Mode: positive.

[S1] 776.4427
57.034 10 C3H5O+
58.066 5 C3H8N+
73.053 3
79.055 5 C6H7+
81.070 9 C6H9+
83.050 33 C5H7O+
87.044 5 C4H7O2+
88.076 21 C4H10NO+
98.097 5 C6H12N+
109.065 100 C7H9O+
114.092 3
116.071 4 C5H10NO2+
132.102 2
174.113 4 C8H16NO3+
Assignment: Composition C38H66NO15+; not identified further. Retention time: 5.5 min.

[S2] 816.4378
58.066 7 C3H8N+
79.055 8 C6H7+
81.071 8 C6H9+
83.050 20 C5H7O+
87.045 21 C4H7O2+
88.076 13 C4H10NO+
98.097 7 C6H12N+
109.065 100 C7H9O+
114.091 5 C6H12NO+
115.039 62 C5H7O3+
116.071 8 C5H10NO2+
224.271 8
423.941 5
713.165 5
Assignment: Ion C40H66NO16+, likely [M+H]+ of C40H65NO16; structure open. Retention time: 5.5 min.

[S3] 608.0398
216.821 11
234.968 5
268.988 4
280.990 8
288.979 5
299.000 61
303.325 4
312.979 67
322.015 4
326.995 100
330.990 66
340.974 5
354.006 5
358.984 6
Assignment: Not annotated. Retention time: 5.6 min.

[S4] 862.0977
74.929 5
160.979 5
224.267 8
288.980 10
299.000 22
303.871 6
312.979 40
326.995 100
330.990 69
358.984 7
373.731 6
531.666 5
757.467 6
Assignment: Not annotated. Retention time: 5.6 min.

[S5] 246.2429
57.071 40 C4H9+
58.066 2
62.061 3
70.066 64
71.086 12 C5H11+
85.102 9 C6H13+
86.060 2
88.076 100
102.092 27
106.087 43
184.206 3
202.217 5 C12H28NO+ (loss of C2H4O)
228.232 26 C14H30NO+ (loss of H2O)
246.243 68 C14H32NO2+ (precursor)
Assignment: Composition C14H32NO2+; not identified further. Retention time: 5.7 min.

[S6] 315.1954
79.055 41 C6H7+
81.070 68 C6H9+
91.055 49 C7H7+
93.070 89 C7H9+
95.086 86 C7H11+
105.070 100 C8H9+
107.086 60 C8H11+
109.102 50 C8H13+
119.086 77 C9H11+
121.101 83 C9H13+
131.086 72 C10H11+
133.101 85 C10H13+
143.086 45 C11H11+
145.101 65 C11H13+
Assignment: Composition C20H27O3+; not identified further. Retention time: 5.7 min.

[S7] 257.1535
79.055 21 C6H7+
81.070 39 C6H9+
91.055 37 C7H7+
93.070 100 C7H9+
95.086 77 C7H11+
105.070 31 C8H9+
117.070 24 C9H9+
119.086 21 C9H11+
129.070 19 C10H9+
131.086 24 C10H11+
133.101 20 C10H13+
155.085 19 C12H11+
169.101 21 C13H13+ (loss of C4H8O2)
211.148 22 C16H19+ (loss of CH2O2)
Assignment: Composition C17H21O2+; not identified further. Retention time: 5.7 min.

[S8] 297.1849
81.070 37 C6H9+
91.055 36 C7H7+
93.070 42 C7H9+
95.086 38 C7H11+
105.070 100 C8H9+
119.086 83 C9H11+
131.086 51 C10H11+
133.101 77 C10H13+
143.086 34 C11H11+
145.101 56 C11H13+
157.101 47 C12H13+
169.101 40 C13H13+
171.117 36 C13H15+
181.101 41 C14H13+
Assignment: Composition C20H25O2+; not identified further. Retention time: 5.7 min.

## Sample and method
MS platform: Q Exactive HF
Preparation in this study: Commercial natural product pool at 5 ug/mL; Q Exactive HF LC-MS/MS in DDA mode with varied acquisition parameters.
Run details: dose: 5 ug/mL; method: DDA, NCE 50; material: commercial natural products pool
Dataset: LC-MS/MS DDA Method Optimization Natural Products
